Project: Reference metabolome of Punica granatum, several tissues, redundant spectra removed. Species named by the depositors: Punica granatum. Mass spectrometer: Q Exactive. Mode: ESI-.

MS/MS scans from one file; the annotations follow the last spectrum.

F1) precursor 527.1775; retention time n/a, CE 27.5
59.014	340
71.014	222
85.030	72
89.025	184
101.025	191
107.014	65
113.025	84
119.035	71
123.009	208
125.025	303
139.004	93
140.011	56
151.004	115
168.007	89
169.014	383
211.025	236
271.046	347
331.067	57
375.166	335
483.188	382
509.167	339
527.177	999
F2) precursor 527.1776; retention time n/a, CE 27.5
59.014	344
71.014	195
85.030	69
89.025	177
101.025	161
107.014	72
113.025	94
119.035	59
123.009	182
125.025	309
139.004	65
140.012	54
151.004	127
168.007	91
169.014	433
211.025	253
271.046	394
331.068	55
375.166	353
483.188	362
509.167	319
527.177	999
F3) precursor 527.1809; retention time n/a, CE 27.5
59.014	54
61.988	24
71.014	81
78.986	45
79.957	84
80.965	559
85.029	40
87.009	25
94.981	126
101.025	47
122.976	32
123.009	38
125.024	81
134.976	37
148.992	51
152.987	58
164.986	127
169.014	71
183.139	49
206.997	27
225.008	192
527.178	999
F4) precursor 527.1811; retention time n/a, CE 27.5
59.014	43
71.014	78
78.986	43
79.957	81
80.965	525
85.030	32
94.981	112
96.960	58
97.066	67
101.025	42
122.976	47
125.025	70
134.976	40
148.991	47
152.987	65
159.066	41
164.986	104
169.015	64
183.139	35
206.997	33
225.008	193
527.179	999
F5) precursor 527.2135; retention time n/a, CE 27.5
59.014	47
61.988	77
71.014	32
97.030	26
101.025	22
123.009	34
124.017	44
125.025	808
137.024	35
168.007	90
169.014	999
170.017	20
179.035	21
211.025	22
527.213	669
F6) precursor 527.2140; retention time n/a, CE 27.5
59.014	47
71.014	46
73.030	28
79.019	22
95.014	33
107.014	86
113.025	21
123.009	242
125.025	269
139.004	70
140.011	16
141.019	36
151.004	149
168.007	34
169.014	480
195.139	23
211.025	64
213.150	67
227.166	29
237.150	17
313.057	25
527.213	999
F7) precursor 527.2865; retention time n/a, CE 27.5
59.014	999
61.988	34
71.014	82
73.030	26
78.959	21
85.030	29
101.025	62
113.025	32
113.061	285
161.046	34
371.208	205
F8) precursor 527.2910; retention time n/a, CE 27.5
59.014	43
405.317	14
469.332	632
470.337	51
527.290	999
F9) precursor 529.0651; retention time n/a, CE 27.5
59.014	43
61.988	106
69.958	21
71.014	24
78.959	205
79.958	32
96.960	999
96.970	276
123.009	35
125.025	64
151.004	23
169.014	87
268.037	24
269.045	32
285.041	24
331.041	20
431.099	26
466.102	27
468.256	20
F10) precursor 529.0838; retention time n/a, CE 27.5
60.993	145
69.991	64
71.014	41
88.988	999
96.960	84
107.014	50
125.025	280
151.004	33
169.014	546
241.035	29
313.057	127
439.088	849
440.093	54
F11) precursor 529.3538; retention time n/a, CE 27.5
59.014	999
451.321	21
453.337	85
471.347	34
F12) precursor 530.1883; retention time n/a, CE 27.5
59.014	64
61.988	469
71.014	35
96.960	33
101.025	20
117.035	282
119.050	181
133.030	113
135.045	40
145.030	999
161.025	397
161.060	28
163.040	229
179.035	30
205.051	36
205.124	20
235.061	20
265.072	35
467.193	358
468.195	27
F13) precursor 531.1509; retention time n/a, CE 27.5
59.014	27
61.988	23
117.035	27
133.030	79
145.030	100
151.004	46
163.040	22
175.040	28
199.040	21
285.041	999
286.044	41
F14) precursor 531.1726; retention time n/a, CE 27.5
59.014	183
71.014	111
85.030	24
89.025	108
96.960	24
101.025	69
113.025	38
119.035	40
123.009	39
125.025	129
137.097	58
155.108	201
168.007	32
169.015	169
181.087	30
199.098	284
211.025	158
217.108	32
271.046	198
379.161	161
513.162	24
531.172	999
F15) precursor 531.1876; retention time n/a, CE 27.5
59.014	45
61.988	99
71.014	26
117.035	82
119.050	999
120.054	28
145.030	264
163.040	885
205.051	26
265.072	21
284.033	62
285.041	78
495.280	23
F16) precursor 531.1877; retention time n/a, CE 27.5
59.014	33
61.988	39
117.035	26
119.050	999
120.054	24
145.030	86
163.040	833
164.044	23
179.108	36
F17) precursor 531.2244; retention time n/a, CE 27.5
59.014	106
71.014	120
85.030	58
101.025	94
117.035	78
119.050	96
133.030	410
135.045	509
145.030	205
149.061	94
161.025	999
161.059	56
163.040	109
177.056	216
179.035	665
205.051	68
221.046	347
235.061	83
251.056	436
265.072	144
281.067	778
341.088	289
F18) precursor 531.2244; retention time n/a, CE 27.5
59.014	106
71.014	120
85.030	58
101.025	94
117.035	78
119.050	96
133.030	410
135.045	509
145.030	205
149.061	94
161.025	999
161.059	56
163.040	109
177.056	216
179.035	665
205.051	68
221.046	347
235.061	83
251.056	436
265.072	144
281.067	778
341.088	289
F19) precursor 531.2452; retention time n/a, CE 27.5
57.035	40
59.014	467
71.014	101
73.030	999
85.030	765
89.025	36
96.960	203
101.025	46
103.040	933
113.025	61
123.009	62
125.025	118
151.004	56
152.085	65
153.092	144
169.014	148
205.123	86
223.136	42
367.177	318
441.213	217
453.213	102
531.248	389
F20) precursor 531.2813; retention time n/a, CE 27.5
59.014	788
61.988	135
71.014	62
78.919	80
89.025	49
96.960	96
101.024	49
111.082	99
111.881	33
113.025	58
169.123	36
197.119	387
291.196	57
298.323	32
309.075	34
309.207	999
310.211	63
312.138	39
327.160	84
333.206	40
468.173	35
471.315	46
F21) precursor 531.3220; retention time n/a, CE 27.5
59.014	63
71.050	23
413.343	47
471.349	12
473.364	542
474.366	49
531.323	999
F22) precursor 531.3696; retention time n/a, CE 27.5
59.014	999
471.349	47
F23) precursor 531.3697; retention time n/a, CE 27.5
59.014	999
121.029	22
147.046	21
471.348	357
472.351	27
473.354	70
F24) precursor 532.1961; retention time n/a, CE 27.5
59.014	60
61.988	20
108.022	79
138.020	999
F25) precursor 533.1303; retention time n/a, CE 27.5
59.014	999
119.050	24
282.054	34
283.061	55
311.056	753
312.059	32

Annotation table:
F1 (527.1775): C24H31O13-; most likely C24H32O13 as [M-H]-. No structure assigned. (p = 1.00).
Fragment ions: 527.177 C24H31O13- precursor | 509.167 C24H29O12- (H2O lost) | 483.188 C23H31O11- (CO2 lost) | 375.166 C17H27O9- | 331.067 C13H15O10- | 271.046 C11H11O8- | 211.025 C9H7O6- | 169.014 C7H5O5- | 168.007 C7H4O5-• | 140.011 C6H4O4-• | 125.025 C6H5O3- | 119.035 C4H7O4- | 113.025 C5H5O3- | 101.025 C4H5O3- | 89.025 C3H5O3- | 85.030 C4H5O2- | 71.014 C3H3O2- | 59.014 C2H3O2-
F2 (527.1776): C24H31O13-; most likely C24H32O13 as [M-H]-. No structure assigned.
Fragment ions: 527.177 C24H31O13- precursor | 509.167 C24H29O12- (H2O lost) | 483.188 C23H31O11- (CO2 lost) | 375.166 C17H27O9- | 331.068 C13H15O10- | 271.046 C11H11O8- | 211.025 C9H7O6- | 169.014 C7H5O5- | 168.007 C7H4O5-• | 140.012 C6H4O4-• | 125.025 C6H5O3- | 119.035 C4H7O4- | 113.025 C5H5O3- | 101.025 C4H5O3- | 89.025 C3H5O3- | 85.030 C4H5O2- | 71.014 C3H3O2- | 59.014 C2H3O2-
F3 (527.1809): No annotation.
F4 (527.1811): C21H35O13S-; most likely C21H36O13S as [M-H]-. No structure assigned. (p = 0.96).
Fragment ions: 527.179 C21H35O13S- precursor | 225.008 C6H9O7S- | 206.997 C6H7O6S- | 183.139 C11H19O2- | 169.015 C7H5O5- | 164.986 C4H5O5S- | 159.066 C7H11O4- | 152.987 C3H5O5S- | 148.991 C4H5O4S- | 134.976 C3H3O4S- | 125.025 C6H5O3- | 122.976 C2H3O4S- | 101.025 C4H5O3- | 97.066 C6H9O- | 96.960 HO4S- | 94.981 CH3O3S- | 85.030 C4H5O2- | 80.965 HO3S- | 78.986 CH3O2S- | 71.014 C3H3O2- | 59.014 C2H3O2-
F5 (527.2135): Ion formula C25H35O12-; adduct and structure open.
Fragment ions: 527.213 C25H35O12- precursor | 169.014 C7H5O5- | 125.025 C6H5O3- | 59.014 C2H3O2-
F6 (527.2140): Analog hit: Eucalmaidin B | CC(C)(O)C1CC=C(C(=O)OCC2OC(Oc3c(O)cc(C(=O)O)cc3O)C(O)C(O)C2O)CC1 | [M-H]- | delta +30.0470 | +C2H6. So [M-H]- of C25H36O12. Treat the relationship as a lead only.
Fragment ions: 527.213 C25H35O12- precursor | 313.057 C13H13O9- | 227.166 C13H23O3- | 213.150 C12H21O3- | 211.025 C9H7O6- | 169.014 C7H5O5- | 141.019 C6H5O4- | 125.025 C6H5O3- | 113.025 C5H5O3- | 95.014 C5H3O2- | 79.019 C5H3O- | 73.030 C3H5O2- | 71.014 C3H3O2- | 59.014 C2H3O2-
F7 (527.2865): Precursor ion composition C27H43O10-; no structure assigned.
Fragment ions: 371.208 C19H31O7- | 113.061 C6H9O2- | 101.025 C4H5O3- | 71.014 C3H3O2- | 59.014 C2H3O2-
F8 (527.2910): Unassigned.
F9 (529.0651): Unknown.
F10 (529.0838): Best ion formula, uncertain: C21H21O16-.
Fragment ions: 439.088 C19H19O12- (C2H2O4 lost) | 313.057 C13H13O9- | 169.014 C7H5O5- | 125.025 C6H5O3- | 88.988 C2HO4- | 71.014 C3H3O2- | 60.993 CHO3-
F11 (529.3538): C32H49O6-; most likely C32H50O6 as [M-H]-. No structure assigned. (p = 0.99).
Fragment ions: 59.014 C2H3O2-
F12 (530.1883): Best ion formula, uncertain: C23H32NO13-. Class: Cinnamic acids and derivatives. (p = 0.87).
Fragment ions: 163.040 C9H7O3- | 161.025 C9H5O3- | 145.030 C9H5O2- | 135.045 C8H7O2- | 133.030 C8H5O2- | 119.050 C8H7O- | 117.035 C8H5O- | 59.014 C2H3O2-
F13 (531.1509): C26H27O12-; most likely C26H28O12 as [M-H]-. No structure assigned.
Fragment ions: 285.041 C15H9O6- | 145.030 C9H5O2- | 133.030 C8H5O2-
F14 (531.1726): Ion formula C23H31O14-; adduct and structure open.
Fragment ions: 531.172 C23H31O14- precursor | 513.162 C23H29O13- (H2O lost) | 379.161 C16H27O10- | 271.046 C11H11O8- | 217.108 C10H17O5- | 211.025 C9H7O6- | 199.098 C10H15O4- | 181.087 C10H13O3- | 169.015 C7H5O5- | 168.007 C7H4O5-• | 155.108 C9H15O2- | 137.097 C9H13O- | 125.025 C6H5O3- | 119.035 C4H7O4- | 113.025 C5H5O3- | 101.025 C4H5O3- | 89.025 C3H5O3- | 85.030 C4H5O2- | 71.014 C3H3O2- | 59.014 C2H3O2-
F15 (531.1876): C27H31O11-; most likely C27H32O11 as [M-H]-. No structure assigned.
Fragment ions: 285.041 C15H9O6- | 163.040 C9H7O3- | 145.030 C9H5O2- | 119.050 C8H7O- | 117.035 C8H5O- | 59.014 C2H3O2-
F16 (531.1877): C27H31O11-; most likely C27H32O11 as [M-H]-. No structure assigned.
Fragment ions: 163.040 C9H7O3- | 145.030 C9H5O2- | 119.050 C8H7O-
F17 (531.2244): C28H35O10-; most likely C28H36O10 as [M-H]-. No structure assigned.
Fragment ions: 341.088 C15H17O9- | 281.067 C13H13O7- | 265.072 C13H13O6- | 251.056 C12H11O6- | 235.061 C12H11O5- | 221.046 C11H9O5- | 205.051 C11H9O4- | 179.035 C9H7O4- | 177.056 C10H9O3- | 163.040 C9H7O3- | 161.025 C9H5O3- | 149.061 C9H9O2- | 145.030 C9H5O2- | 135.045 C8H7O2- | 133.030 C8H5O2- | 119.050 C8H7O- | 117.035 C8H5O- | 101.025 C4H5O3- | 85.030 C4H5O2- | 71.014 C3H3O2- | 59.014 C2H3O2-
F18 (531.2244): C28H35O10-; most likely C28H36O10 as [M-H]-. No structure assigned.
Fragment ions: 341.088 C15H17O9- | 281.067 C13H13O7- | 265.072 C13H13O6- | 251.056 C12H11O6- | 235.061 C12H11O5- | 221.046 C11H9O5- | 205.051 C11H9O4- | 179.035 C9H7O4- | 177.056 C10H9O3- | 163.040 C9H7O3- | 161.025 C9H5O3- | 149.061 C9H9O2- | 145.030 C9H5O2- | 135.045 C8H7O2- | 133.030 C8H5O2- | 119.050 C8H7O- | 117.035 C8H5O- | 101.025 C4H5O3- | 85.030 C4H5O2- | 71.014 C3H3O2- | 59.014 C2H3O2-
F19 (531.2452): Ion formula C25H39O12-; adduct and structure open.
Fragment ions: 531.248 C25H39O12- precursor | 453.213 C23H33O9- (C2H6O3 lost) | 441.213 C22H33O9- (C3H6O3 lost) | 367.177 C19H27O7- | 205.123 C13H17O2- | 169.014 C7H5O5- | 153.092 C9H13O2- | 125.025 C6H5O3- | 113.025 C5H5O3- | 103.040 C4H7O3- | 101.025 C4H5O3- | 85.030 C4H5O2- | 73.030 C3H5O2- | 71.014 C3H3O2- | 59.014 C2H3O2- | 57.035 C3H5O-
F20 (531.2813): Ion formula C26H43O11-; adduct and structure open. (p = 0.91).
Fragment ions: 309.207 C18H29O4- | 197.119 C11H17O3- | 113.025 C5H5O3- | 111.082 C7H11O- | 101.024 C4H5O3- | 89.025 C3H5O3- | 71.014 C3H3O2- | 59.014 C2H3O2-
F21 (531.3220): No confident match or formula.
F22 (531.3696): Ion formula C32H51O6-; adduct and structure open. (p = 0.98).
Fragment ions: 471.349 C30H47O4- (C2H4O2 lost) | 59.014 C2H3O2-
F23 (531.3697): Ion formula C32H51O6-; adduct and structure open.
Fragment ions: 471.348 C30H47O4- (C2H4O2 lost) | 59.014 C2H3O2-
F24 (532.1961): Unknown.
F25 (533.1303): Ion formula C25H25O13-; adduct and structure open. (p = 0.99).
Fragment ions: 311.056 C17H11O6- | 283.061 C16H11O5- | 59.014 C2H3O2-
